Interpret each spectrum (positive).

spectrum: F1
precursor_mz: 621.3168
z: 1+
(621.3167 100) (C33H51O7P2+ precursor);(565.2531 6) (C29H43O7P2+ loss of C4H8);(509.1906 42) (C25H35O7P2+);(453.1277 17) (C21H27O7P2+);(433.1585 22) (C19H31O7P2+)
(335.1806 17);(279.1173 22) (C15H20O3P+);(271.2086 23) (C19H27O+);(223.0543 14) (C11H12O3P+);(215.1453 12) (C15H19O+)
C33H51O7P2+; most likely C33H50O7P2 as [M+H]+. No structure assigned. Class: Benzene and substituted derivatives. Confidence 0.96. RT 72.1 min.
Structure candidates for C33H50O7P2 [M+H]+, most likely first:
  CC(C)(C)c1ccc(OP2OCC3(CO2)COP(=O)(Oc2ccc(C(C)(C)C)cc2C(C)(C)C)OC3)c(C(C)(C)C)c1, p=30%
  CC(C)(C)c1ccc(OP2(=O)OCC3(CO2)COP(=O)(c2ccc(C(C)(C)C)cc2C(C)(C)C)OC3)c(C(C)(C)C)c1 (in silico), p=4%
  none of these, p=66%

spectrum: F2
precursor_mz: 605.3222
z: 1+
(605.3212 95) (C33H51O6P2+ precursor);(335.1804 72);(297.1279 17);(279.1172 100);(271.2084 77) (C19H27O+)
(243.1765 12) (C17H23O+);(223.0541 22) (C11H12O3P+);(215.1452 29) (C15H19O+);(213.1659 12) (C16H21+);(159.0821 14) (C11H11O+)
Bis (2,4-di-tert-butylphenyl) pentaerythritol diphosphite, CC(C)(C)c1ccc(OP2OCC3(CO2)COP(Oc2ccc(C(C)(C)C)cc2C(C)(C)C)OC3)c(C(C)(C)C)c1 or a close isomer (C33H50O6P2, [M+H]+). Class: Benzene and substituted derivatives. Confidence 0.90. RT 72.9 min.
Structure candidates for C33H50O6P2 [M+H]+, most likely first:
  Bis (2,4-di-tert-butylphenyl) pentaerythritol diphosphite, CC(C)(C)c1ccc(OP2OCC3(CO2)COP(Oc2ccc(C(C)(C)C)cc2C(C)(C)C)OC3)c(C(C)(C)C)c1, p=38%
  none of these, p=62%

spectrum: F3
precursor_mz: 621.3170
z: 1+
(621.3163 100) (C33H51O7P2+ precursor);(565.2540 7) (C29H43O7P2+ loss of C4H8);(509.1902 45) (C25H35O7P2+);(453.1274 18) (C21H27O7P2+);(433.1587 23) (C19H31O7P2+)
(335.1805 17);(279.1173 24) (C15H20O3P+);(271.2085 23) (C19H27O+);(223.0541 16) (C11H12O3P+);(215.1452 13) (C15H19O+)
C33H51O7P2+; most likely C33H50O7P2 as [M+H]+. No structure assigned. Class: Benzene and substituted derivatives. Confidence 0.96. RT 73.1 min.
Structure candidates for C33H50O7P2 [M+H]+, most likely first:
  CC(C)(C)c1ccc(OP2OCC3(CO2)COP(=O)(Oc2ccc(C(C)(C)C)cc2C(C)(C)C)OC3)c(C(C)(C)C)c1, p=30%
  CC(C)(C)c1ccc(OP2(=O)OCC3(CO2)COP(=O)(c2ccc(C(C)(C)C)cc2C(C)(C)C)OC3)c(C(C)(C)C)c1 (in silico), p=4%
  none of these, p=66%

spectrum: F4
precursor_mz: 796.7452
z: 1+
(551.5089 52) (C35H67O4+);(537.4927 25) (C34H65O4+);(523.4774 100) (C33H63O4+);(509.4619 5) (C32H61O4+);(239.2391 12) (C16H31O+)
(211.2081 8) (C14H27O+);(123.1180 7) (C9H15+);(109.1024 13) (C8H13+);(97.1022 5) (C7H13+);(95.0866 14) (C7H11+)
triacylglycerol; TG 46:0; C49H94O6; [M+NH4]+. RT 73.9 min.

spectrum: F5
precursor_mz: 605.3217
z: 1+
(605.3216 97) (C33H51O6P2+ precursor);(335.1803 69);(297.1281 16);(279.1172 100) (C15H20O3P+);(271.2084 76) (C19H27O+)
(243.1768 13) (C17H23O+);(223.0541 21) (C11H12O3P+);(215.1452 28) (C15H19O+);(213.1661 13) (C16H21+);(159.0821 15) (C11H11O+)
Bis (2,4-di-tert-butylphenyl) pentaerythritol diphosphite, CC(C)(C)c1ccc(OP2OCC3(CO2)COP(Oc2ccc(C(C)(C)C)cc2C(C)(C)C)OC3)c(C(C)(C)C)c1 or a close isomer (C33H50O6P2, [M+H]+). Class: Benzene and substituted derivatives. Confidence 0.90. RT 74.0 min.
Structure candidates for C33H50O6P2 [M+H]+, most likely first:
  Bis (2,4-di-tert-butylphenyl) pentaerythritol diphosphite, CC(C)(C)c1ccc(OP2OCC3(CO2)COP(Oc2ccc(C(C)(C)C)cc2C(C)(C)C)OC3)c(C(C)(C)C)c1, p=38%
  none of these, p=62%

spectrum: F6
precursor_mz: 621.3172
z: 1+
(621.3162 100) (C33H51O7P2+ precursor);(565.2537 8) (C29H43O7P2+ loss of C4H8);(509.1901 49) (C25H35O7P2+);(453.1273 20) (C21H27O7P2+);(433.1583 23) (C19H31O7P2+)
(335.1803 18);(279.1172 29);(271.2083 25) (C19H27O+);(223.0541 17) (C11H12O3P+);(215.1451 14) (C15H19O+)
C33H51O7P2+; most likely C33H50O7P2 as [M+H]+. No structure assigned. Class: Benzene and substituted derivatives. Confidence 0.96. RT 74.2 min.
Structure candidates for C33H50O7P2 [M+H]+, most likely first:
  CC(C)(C)c1ccc(OP2OCC3(CO2)COP(=O)(Oc2ccc(C(C)(C)C)cc2C(C)(C)C)OC3)c(C(C)(C)C)c1, p=30%
  CC(C)(C)c1ccc(OP2(=O)OCC3(CO2)COP(=O)(c2ccc(C(C)(C)C)cc2C(C)(C)C)OC3)c(C(C)(C)C)c1 (in silico), p=4%
  none of these, p=66%

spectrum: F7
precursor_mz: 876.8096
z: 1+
(603.5405 45) (C39H71O4+);(577.5247 100) (C37H69O4+);(265.2554 15) (C18H33O+);(247.2446 5) (C18H31+);(239.2392 6) (C16H31O+)
(135.1182 5) (C10H15+);(121.1023 5) (C9H13+);(109.1023 8) (C8H13+);(97.1022 6) (C7H13+);(95.0866 12) (C7H11+)
Lipid: TG 52:2 (C55H102O6, [M+NH4]+). RT 74.6 min.

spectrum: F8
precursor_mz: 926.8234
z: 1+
(909.9019 88);(909.0770 29);(891.8607 6);(653.6384 27);(627.5652 24) (C38H75O6+)
(625.6714 42) (C45H85+);(605.6061 100) (C44H77+);(603.6879 5) (C43H87+);(579.5844 25);(287.3125 7)
Composition C59H108NO6+; not identified further. Class: Glycerolipids. Confidence 0.91. RT 74.7 min.

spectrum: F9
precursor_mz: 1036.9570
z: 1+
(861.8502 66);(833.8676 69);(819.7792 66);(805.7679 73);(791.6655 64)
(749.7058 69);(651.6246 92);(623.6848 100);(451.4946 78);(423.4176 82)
No annotation. RT 74.9 min.

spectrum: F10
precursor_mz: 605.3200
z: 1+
(605.3217 43) (C33H51O6P2+ precursor);(335.1805 40);(297.1281 16);(279.1173 100) (C15H20O3P+);(271.2086 66) (C19H27O+)
(223.0542 26) (C11H12O3P+);(215.1454 27) (C15H19O+);(159.0821 15) (C11H11O+);(109.1024 14);(95.0866 17)
Tentative: Bis (2,4-di-tert-butylphenyl) pentaerythritol diphosphite (C33H50O6P2, [M+H]+), CC(C)(C)c1ccc(OP2OCC3(CO2)COP(Oc2ccc(C(C)(C)C)cc2C(C)(C)C)OC3)c(C(C)(C)C)c1, or a close isomer. RT 75.1 min.

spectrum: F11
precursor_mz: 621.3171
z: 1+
(621.3165 100) (C33H51O7P2+ precursor);(565.2535 7) (C29H43O7P2+ loss of C4H8);(509.1902 48) (C25H35O7P2+);(453.1274 20) (C21H27O7P2+);(433.1586 24) (C19H31O7P2+)
(335.1803 18);(279.1172 26) (C15H20O3P+);(271.2084 26) (C19H27O+);(223.0542 15) (C11H12O3P+);(215.1452 13) (C15H19O+)
C33H51O7P2+; most likely C33H50O7P2 as [M+H]+. No structure assigned. Class: Benzene and substituted derivatives. Confidence 0.96. RT 75.2 min.
Structure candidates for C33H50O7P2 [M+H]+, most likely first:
  CC(C)(C)c1ccc(OP2OCC3(CO2)COP(=O)(Oc2ccc(C(C)(C)C)cc2C(C)(C)C)OC3)c(C(C)(C)C)c1, p=30%
  CC(C)(C)c1ccc(OP2(=O)OCC3(CO2)COP(=O)(c2ccc(C(C)(C)C)cc2C(C)(C)C)OC3)c(C(C)(C)C)c1 (in silico), p=4%
  none of these, p=66%

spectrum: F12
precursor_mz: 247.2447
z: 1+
(247.2446 100) (C18H31+ precursor);(191.1814 8) (C14H23+ loss of C4H8);(177.1656 10) (C13H21+ loss of C5H10);(163.1498 15) (C12H19+ loss of C6H12);(149.1339 23) (C11H17+ loss of C7H14)
(135.1182 30) (C10H15+);(121.1024 19) (C9H13+);(109.1023 7) (C8H13+);(107.0866 9) (C8H11+);(95.0866 9) (C7H11+)
Composition C18H31+; not identified further. Confidence 1.00. RT 75.7 min.

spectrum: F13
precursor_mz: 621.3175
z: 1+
(621.3165 100) (C33H51O7P2+ precursor);(565.2543 6) (C29H43O7P2+ loss of C4H8);(509.1902 47) (C25H35O7P2+);(453.1272 19) (C21H27O7P2+);(433.1587 22) (C19H31O7P2+)
(335.1805 18);(279.1173 27) (C15H20O3P+);(271.2085 25) (C19H27O+);(223.0542 16) (C11H12O3P+);(215.1452 13) (C15H19O+)
C33H51O7P2+; most likely C33H50O7P2 as [M+H]+. No structure assigned. Class: Benzene and substituted derivatives. Confidence 0.96. RT 76.3 min.
Structure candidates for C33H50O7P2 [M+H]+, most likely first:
  CC(C)(C)c1ccc(OP2OCC3(CO2)COP(=O)(Oc2ccc(C(C)(C)C)cc2C(C)(C)C)OC3)c(C(C)(C)C)c1, p=30%
  CC(C)(C)c1ccc(OP2(=O)OCC3(CO2)COP(=O)(c2ccc(C(C)(C)C)cc2C(C)(C)C)OC3)c(C(C)(C)C)c1 (in silico), p=4%
  none of these, p=66%

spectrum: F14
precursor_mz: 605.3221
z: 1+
(605.3214 48) (C33H51O6P2+ precursor);(335.1804 56);(297.1282 14);(279.1172 100) (C15H20O3P+);(271.2085 79) (C19H27O+)
(243.1769 12) (C17H23O+);(223.0541 24) (C11H12O3P+);(215.1452 31) (C15H19O+);(213.1660 13) (C16H21+);(159.0822 16) (C11H11O+)
Bis (2,4-di-tert-butylphenyl) pentaerythritol diphosphite, CC(C)(C)c1ccc(OP2OCC3(CO2)COP(Oc2ccc(C(C)(C)C)cc2C(C)(C)C)OC3)c(C(C)(C)C)c1 or a close isomer (C33H50O6P2, [M+H]+). Class: Benzene and substituted derivatives. Confidence 0.91. RT 76.4 min.
Structure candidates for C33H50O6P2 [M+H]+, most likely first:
  Bis (2,4-di-tert-butylphenyl) pentaerythritol diphosphite, CC(C)(C)c1ccc(OP2OCC3(CO2)COP(Oc2ccc(C(C)(C)C)cc2C(C)(C)C)OC3)c(C(C)(C)C)c1, p=39%
  none of these, p=61%

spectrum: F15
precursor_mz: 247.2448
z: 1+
(247.2447 100) (C18H31+ precursor);(177.1657 15) (C13H21+ loss of C5H10);(163.1499 23) (C12H19+ loss of C6H12);(149.1340 36) (C11H17+ loss of C7H14);(135.1183 48) (C10H15+)
(121.1025 32) (C9H13+);(109.1024 12) (C8H13+);(107.0867 18) (C8H11+);(95.0867 16) (C7H11+);(93.0710 12) (C7H9+)
Composition C18H31+; not identified further. Confidence 1.00. RT 76.9 min.

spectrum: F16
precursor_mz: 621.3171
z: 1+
(621.3171 100) (C33H51O7P2+ precursor);(565.2550 6) (C29H43O7P2+ loss of C4H8);(509.1908 47) (C25H35O7P2+);(453.1278 19) (C21H27O7P2+);(433.1590 23) (C19H31O7P2+)
(335.1808 18);(279.1175 27) (C15H20O3P+);(271.2087 26) (C19H27O+);(223.0544 16) (C11H12O3P+);(215.1456 14) (C15H19O+)
C33H51O7P2+; most likely C33H50O7P2 as [M+H]+. No structure assigned. Class: Benzene and substituted derivatives. Confidence 0.96. RT 77.3 min.
Structure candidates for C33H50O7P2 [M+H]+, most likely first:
  CC(C)(C)c1ccc(OP2OCC3(CO2)COP(=O)(Oc2ccc(C(C)(C)C)cc2C(C)(C)C)OC3)c(C(C)(C)C)c1, p=30%
  CC(C)(C)c1ccc(OP2(=O)OCC3(CO2)COP(=O)(c2ccc(C(C)(C)C)cc2C(C)(C)C)OC3)c(C(C)(C)C)c1 (in silico), p=4%
  none of these, p=66%

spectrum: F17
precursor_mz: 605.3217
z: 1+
(605.3220 72) (C33H51O6P2+ precursor);(335.1807 69);(297.1284 15);(279.1175 100) (C15H20O3P+);(271.2088 75) (C19H27O+)
(243.1770 13) (C17H23O+);(223.0544 21) (C11H12O3P+);(215.1454 31) (C15H19O+);(213.1662 13) (C16H21+);(159.0822 12) (C11H11O+)
Bis (2,4-di-tert-butylphenyl) pentaerythritol diphosphite, CC(C)(C)c1ccc(OP2OCC3(CO2)COP(Oc2ccc(C(C)(C)C)cc2C(C)(C)C)OC3)c(C(C)(C)C)c1 or a close isomer (C33H50O6P2, [M+H]+). Class: Benzene and substituted derivatives. Confidence 0.91. RT 77.3 min.
Structure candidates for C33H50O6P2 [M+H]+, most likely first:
  Bis (2,4-di-tert-butylphenyl) pentaerythritol diphosphite, CC(C)(C)c1ccc(OP2OCC3(CO2)COP(Oc2ccc(C(C)(C)C)cc2C(C)(C)C)OC3)c(C(C)(C)C)c1, p=39%
  none of these, p=61%

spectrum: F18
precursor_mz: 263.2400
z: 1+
(263.2397 100) (C18H31O+ precursor);(245.2290 17) (C18H29+ loss of H2O);(165.1655 3) (C12H21+ loss of C6H10O);(149.1340 3) (C11H17+);(137.1339 5) (C10H17+)
(135.1182 3) (C10H15+);(123.1181 8) (C9H15+);(121.1025 3) (C9H13+);(109.1024 11) (C8H13+);(95.0866 10) (C7H11+)
Composition C18H31O+; not identified further. Class: Fatty Acyls. Confidence 1.00. RT 77.8 min.

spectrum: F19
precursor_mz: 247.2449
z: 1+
(247.2446 100) (C18H31+ precursor);(191.1814 7) (C14H23+ loss of C4H8);(177.1656 8) (C13H21+ loss of C5H10);(163.1498 13) (C12H19+ loss of C6H12);(149.1340 22) (C11H17+ loss of C7H14)
(135.1182 29) (C10H15+);(121.1024 18) (C9H13+);(109.1023 7) (C8H13+);(107.0867 9) (C8H11+);(95.0866 8) (C7H11+)
Composition C18H31+; not identified further. Confidence 1.00. RT 77.9 min.

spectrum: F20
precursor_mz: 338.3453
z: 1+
(338.3451 100) (C22H44NO+ precursor);(321.3182 25) (C22H41O+ loss of NH3);(303.3078 26) (C22H39+ loss of H2O + NH3);(149.1337 9) (C11H17+);(135.1181 10) (C10H15+)
(128.1083 10) (C7H14NO+);(114.0925 10) (C6H12NO+);(111.1180 12) (C8H15+);(97.1022 15) (C7H13+);(95.0866 8) (C7H11+)
C22H44NO+; most likely C22H43NO as [M+H]+. No structure assigned. Class: Fatty Acyls. Confidence 0.97. RT 78.0 min.

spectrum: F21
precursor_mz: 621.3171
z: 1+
(621.3167 100) (C33H51O7P2+ precursor);(565.2538 6) (C29H43O7P2+ loss of C4H8);(509.1904 46) (C25H35O7P2+);(453.1276 19) (C21H27O7P2+);(433.1587 23) (C19H31O7P2+)
(335.1805 19);(279.1173 26) (C15H20O3P+);(271.2086 26) (C19H27O+);(223.0542 16) (C11H12O3P+);(215.1454 13) (C15H19O+)
C33H51O7P2+; most likely C33H50O7P2 as [M+H]+. No structure assigned. Class: Benzene and substituted derivatives. Confidence 0.96. RT 78.4 min.
Structure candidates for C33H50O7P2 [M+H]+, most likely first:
  CC(C)(C)c1ccc(OP2OCC3(CO2)COP(=O)(Oc2ccc(C(C)(C)C)cc2C(C)(C)C)OC3)c(C(C)(C)C)c1, p=30%
  CC(C)(C)c1ccc(OP2(=O)OCC3(CO2)COP(=O)(c2ccc(C(C)(C)C)cc2C(C)(C)C)OC3)c(C(C)(C)C)c1 (in silico), p=4%
  none of these, p=66%

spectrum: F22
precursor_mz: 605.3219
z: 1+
(605.3214 75) (C33H51O6P2+ precursor);(335.1804 76);(297.1279 15);(279.1172 100);(271.2084 85) (C19H27O+)
(243.1767 13) (C17H23O+);(223.0541 22) (C11H12O3P+);(215.1452 32) (C15H19O+);(213.1659 13) (C16H21+);(159.0821 13) (C11H11O+)
Bis (2,4-di-tert-butylphenyl) pentaerythritol diphosphite, CC(C)(C)c1ccc(OP2OCC3(CO2)COP(Oc2ccc(C(C)(C)C)cc2C(C)(C)C)OC3)c(C(C)(C)C)c1 or a close isomer (C33H50O6P2, [M+H]+). Class: Benzene and substituted derivatives. Confidence 0.91. RT 78.4 min.
Structure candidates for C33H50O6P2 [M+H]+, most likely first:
  Bis (2,4-di-tert-butylphenyl) pentaerythritol diphosphite, CC(C)(C)c1ccc(OP2OCC3(CO2)COP(Oc2ccc(C(C)(C)C)cc2C(C)(C)C)OC3)c(C(C)(C)C)c1, p=39%
  none of these, p=61%

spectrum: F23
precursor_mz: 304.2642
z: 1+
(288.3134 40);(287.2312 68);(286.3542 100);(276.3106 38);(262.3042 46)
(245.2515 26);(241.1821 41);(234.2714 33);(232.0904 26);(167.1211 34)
Not annotated. RT 78.7 min.

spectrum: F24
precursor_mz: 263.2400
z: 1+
(263.2397 100) (C18H31O+ precursor);(245.2291 19) (C18H29+ loss of H2O);(163.1499 3) (C12H19+);(149.1341 4) (C11H17+);(137.1338 5) (C10H17+)
(135.1182 3) (C10H15+);(123.1182 8) (C9H15+);(121.1025 3) (C9H13+);(109.1024 13) (C8H13+);(95.0866 12) (C7H11+)
Composition C18H31O+; not identified further. Class: Fatty Acyls. Confidence 1.00. RT 78.9 min.

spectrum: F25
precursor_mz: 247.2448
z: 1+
(247.2447 100) (C18H31+ precursor);(191.1815 6) (C14H23+ loss of C4H8);(177.1657 7) (C13H21+ loss of C5H10);(163.1499 11) (C12H19+ loss of C6H12);(149.1340 17) (C11H17+ loss of C7H14)
(135.1183 22) (C10H15+);(121.1025 14) (C9H13+);(109.1024 5) (C8H13+);(107.0867 6) (C8H11+);(95.0866 6) (C7H11+)
Composition C18H31+; not identified further. Confidence 1.00. RT 78.9 min.

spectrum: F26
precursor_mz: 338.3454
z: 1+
(338.3448 100) (C22H44NO+ precursor);(321.3181 31) (C22H41O+ loss of NH3);(303.3076 39) (C22H39+ loss of H2O + NH3);(149.1338 26) (C11H17+);(135.1181 29) (C10H15+)
(114.0925 37) (C6H12NO+);(111.1179 30) (C8H15+);(109.1023 26) (C8H13+);(97.1022 49) (C7H13+);(95.0865 30) (C7H11+)
C22H44NO+; most likely C22H43NO as [M+H]+. No structure assigned. Class: Fatty Acyls. Confidence 0.96. RT 79.0 min.

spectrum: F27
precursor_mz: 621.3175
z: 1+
(621.3167 100) (C33H51O7P2+ precursor);(565.2543 7) (C29H43O7P2+ loss of C4H8);(509.1905 46) (C25H35O7P2+);(453.1274 18) (C21H27O7P2+);(433.1587 23) (C19H31O7P2+)
(335.1805 18);(279.1174 26) (C15H20O3P+);(271.2085 25) (C19H27O+);(223.0543 14) (C11H12O3P+);(215.1453 13) (C15H19O+)
C33H51O7P2+; most likely C33H50O7P2 as [M+H]+. No structure assigned. Class: Benzene and substituted derivatives. Confidence 0.96. RT 79.5 min.
Structure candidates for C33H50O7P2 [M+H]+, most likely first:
  CC(C)(C)c1ccc(OP2OCC3(CO2)COP(=O)(Oc2ccc(C(C)(C)C)cc2C(C)(C)C)OC3)c(C(C)(C)C)c1, p=30%
  CC(C)(C)c1ccc(OP2(=O)OCC3(CO2)COP(=O)(c2ccc(C(C)(C)C)cc2C(C)(C)C)OC3)c(C(C)(C)C)c1 (in silico), p=4%
  none of these, p=66%

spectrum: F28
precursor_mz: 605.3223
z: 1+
(605.3220 74) (C33H51O6P2+ precursor);(335.1807 77);(297.1282 15);(279.1174 100) (C15H20O3P+);(271.2087 86) (C19H27O+)
(243.1770 15) (C17H23O+);(223.0542 21) (C11H12O3P+);(215.1454 32) (C15H19O+);(213.1662 13) (C16H21+);(159.0823 14) (C11H11O+)
Bis (2,4-di-tert-butylphenyl) pentaerythritol diphosphite, CC(C)(C)c1ccc(OP2OCC3(CO2)COP(Oc2ccc(C(C)(C)C)cc2C(C)(C)C)OC3)c(C(C)(C)C)c1 or a close isomer (C33H50O6P2, [M+H]+). Class: Benzene and substituted derivatives. Confidence 0.91. RT 79.5 min.
Structure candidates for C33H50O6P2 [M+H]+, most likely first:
  Bis (2,4-di-tert-butylphenyl) pentaerythritol diphosphite, CC(C)(C)c1ccc(OP2OCC3(CO2)COP(Oc2ccc(C(C)(C)C)cc2C(C)(C)C)OC3)c(C(C)(C)C)c1, p=39%
  none of these, p=61%

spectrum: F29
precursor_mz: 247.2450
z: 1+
(247.2446 100) (C18H31+ precursor);(191.1815 4) (C14H23+ loss of C4H8);(177.1657 6) (C13H21+ loss of C5H10);(163.1498 8) (C12H19+ loss of C6H12);(149.1340 13) (C11H17+ loss of C7H14)
(135.1182 17) (C10H15+);(121.1024 10) (C9H13+);(109.1023 3) (C8H13+);(107.0866 4) (C8H11+);(95.0866 4) (C7H11+)
Composition C18H31+; not identified further. Confidence 1.00. RT 80.0 min.

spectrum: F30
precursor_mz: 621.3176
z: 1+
(621.3168 100) (C33H51O7P2+ precursor);(565.2542 7) (C29H43O7P2+ loss of C4H8);(509.1907 45) (C25H35O7P2+);(453.1278 19) (C21H27O7P2+);(433.1588 23) (C19H31O7P2+)
(335.1808 18);(279.1174 26) (C15H20O3P+);(271.2086 26) (C19H27O+);(223.0544 16) (C11H12O3P+);(215.1454 14) (C15H19O+)
C33H51O7P2+; most likely C33H50O7P2 as [M+H]+. No structure assigned. Class: Benzene and substituted derivatives. Confidence 0.96. RT 80.5 min.
Structure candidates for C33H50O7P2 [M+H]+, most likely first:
  CC(C)(C)c1ccc(OP2OCC3(CO2)COP(=O)(Oc2ccc(C(C)(C)C)cc2C(C)(C)C)OC3)c(C(C)(C)C)c1, p=30%
  CC(C)(C)c1ccc(OP2(=O)OCC3(CO2)COP(=O)(c2ccc(C(C)(C)C)cc2C(C)(C)C)OC3)c(C(C)(C)C)c1 (in silico), p=4%
  none of these, p=66%

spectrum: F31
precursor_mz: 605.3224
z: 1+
(605.3212 73) (C33H51O6P2+ precursor);(335.1804 72);(297.1281 15);(279.1172 100);(271.2083 80) (C19H27O+)
(243.1768 14) (C17H23O+);(223.0542 22) (C11H12O3P+);(215.1452 31) (C15H19O+);(213.1659 13) (C16H21+);(159.0819 12) (C11H11O+)
Bis (2,4-di-tert-butylphenyl) pentaerythritol diphosphite, CC(C)(C)c1ccc(OP2OCC3(CO2)COP(Oc2ccc(C(C)(C)C)cc2C(C)(C)C)OC3)c(C(C)(C)C)c1 or a close isomer (C33H50O6P2, [M+H]+). Class: Benzene and substituted derivatives. Confidence 0.91. RT 80.6 min.
Structure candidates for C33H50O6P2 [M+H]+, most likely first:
  Bis (2,4-di-tert-butylphenyl) pentaerythritol diphosphite, CC(C)(C)c1ccc(OP2OCC3(CO2)COP(Oc2ccc(C(C)(C)C)cc2C(C)(C)C)OC3)c(C(C)(C)C)c1, p=39%
  none of these, p=61%

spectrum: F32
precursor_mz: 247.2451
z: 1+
(247.2447 100) (C18H31+ precursor);(191.1815 5) (C14H23+ loss of C4H8);(177.1657 6) (C13H21+ loss of C5H10);(163.1499 9) (C12H19+ loss of C6H12);(149.1340 14) (C11H17+ loss of C7H14)
(135.1183 17) (C10H15+);(121.1025 11) (C9H13+);(109.1023 4) (C8H13+);(107.0867 4) (C8H11+);(95.0866 5) (C7H11+)
Composition C18H31+; not identified further. Confidence 1.00. RT 81.1 min.

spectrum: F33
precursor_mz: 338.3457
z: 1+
(338.3452 100) (C22H44NO+ precursor);(321.3184 27) (C22H41O+ loss of NH3);(303.3079 27) (C22H39+ loss of H2O + NH3);(149.1341 9) (C11H17+);(135.1181 10) (C10H15+)
(128.1083 10) (C7H14NO+);(114.0925 12) (C6H12NO+);(111.1180 13) (C8H15+);(109.1023 8) (C8H13+);(97.1022 14) (C7H13+)
C22H44NO+; most likely C22H43NO as [M+H]+. No structure assigned. Class: Fatty Acyls. Confidence 0.97. RT 81.1 min.

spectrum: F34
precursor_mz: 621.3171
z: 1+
(621.3163 100) (C33H51O7P2+ precursor);(565.2532 7) (C29H43O7P2+ loss of C4H8);(509.1902 47) (C25H35O7P2+);(453.1275 20) (C21H27O7P2+);(433.1584 23) (C19H31O7P2+)
(335.1805 19);(279.1172 27);(271.2084 27) (C19H27O+);(223.0541 15) (C11H12O3P+);(215.1452 14) (C15H19O+)
C33H51O7P2+; most likely C33H50O7P2 as [M+H]+. No structure assigned. Class: Benzene and substituted derivatives. Confidence 0.96. RT 81.6 min.
Structure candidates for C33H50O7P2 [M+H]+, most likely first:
  CC(C)(C)c1ccc(OP2OCC3(CO2)COP(=O)(Oc2ccc(C(C)(C)C)cc2C(C)(C)C)OC3)c(C(C)(C)C)c1, p=30%
  CC(C)(C)c1ccc(OP2(=O)OCC3(CO2)COP(=O)(c2ccc(C(C)(C)C)cc2C(C)(C)C)OC3)c(C(C)(C)C)c1 (in silico), p=4%
  none of these, p=66%

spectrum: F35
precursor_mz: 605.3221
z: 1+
(605.3216 74) (C33H51O6P2+ precursor);(335.1805 76);(297.1283 15);(279.1174 100) (C15H20O3P+);(271.2086 84) (C19H27O+)
(243.1771 14) (C17H23O+);(223.0542 23) (C11H12O3P+);(215.1453 30) (C15H19O+);(213.1660 12) (C16H21+);(159.0820 13) (C11H11O+)
Bis (2,4-di-tert-butylphenyl) pentaerythritol diphosphite, CC(C)(C)c1ccc(OP2OCC3(CO2)COP(Oc2ccc(C(C)(C)C)cc2C(C)(C)C)OC3)c(C(C)(C)C)c1 or a close isomer (C33H50O6P2, [M+H]+). Class: Benzene and substituted derivatives. Confidence 0.91. RT 81.6 min.
Structure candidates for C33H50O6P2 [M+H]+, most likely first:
  Bis (2,4-di-tert-butylphenyl) pentaerythritol diphosphite, CC(C)(C)c1ccc(OP2OCC3(CO2)COP(Oc2ccc(C(C)(C)C)cc2C(C)(C)C)OC3)c(C(C)(C)C)c1, p=39%
  none of these, p=61%

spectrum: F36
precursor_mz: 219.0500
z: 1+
(219.0497 100) (C12H11O2S+ precursor);(141.0019 82) (C6H5O2S+ loss of C6H6);(105.0459 13);(95.0502 12) (C6H7O+)
C12H11O2S+; most likely C12H10O2S as [M+H]+. No structure assigned. Class: Benzene and substituted derivatives. Confidence 0.98. RT 82.0 min.
Structure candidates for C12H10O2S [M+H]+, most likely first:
  Diphenylsulfone, O=S(=O)(c1ccccc1)c1ccccc1, p=44%
  none of these, p=56%

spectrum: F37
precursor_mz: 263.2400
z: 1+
(263.2395 100) (C18H31O+ precursor);(245.2289 24) (C18H29+ loss of H2O);(163.1498 6) (C12H19+);(149.1339 5) (C11H17+);(137.1338 8) (C10H17+)
(133.1025 6) (C10H13+);(123.1180 15) (C9H15+);(121.1025 6) (C9H13+);(109.1023 21) (C8H13+);(95.0865 21) (C7H11+)
Composition C18H31O+; not identified further. Class: Fatty Acyls. Confidence 1.00. RT 82.1 min.

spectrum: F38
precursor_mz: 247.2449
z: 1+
(247.2445 100) (C18H31+ precursor);(191.1814 4) (C14H23+ loss of C4H8);(177.1657 6) (C13H21+ loss of C5H10);(163.1498 8) (C12H19+ loss of C6H12);(149.1340 14) (C11H17+ loss of C7H14)
(135.1182 17) (C10H15+);(121.1024 11) (C9H13+);(109.1023 4) (C8H13+);(107.0867 4) (C8H11+);(95.0865 5) (C7H11+)
Composition C18H31+; not identified further. Confidence 1.00. RT 82.2 min.

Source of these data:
Species: Mus musculus
Instrument: LTQ Orbitrap Velos
Preparation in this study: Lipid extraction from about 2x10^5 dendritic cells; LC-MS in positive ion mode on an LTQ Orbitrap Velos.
Time: 4 h
Method: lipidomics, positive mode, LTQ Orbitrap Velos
Treatment: mock inoculum
Material: dendritic cells
Title: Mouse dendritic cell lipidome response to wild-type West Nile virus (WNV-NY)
Tags: omics, proteomics, West Nile virus
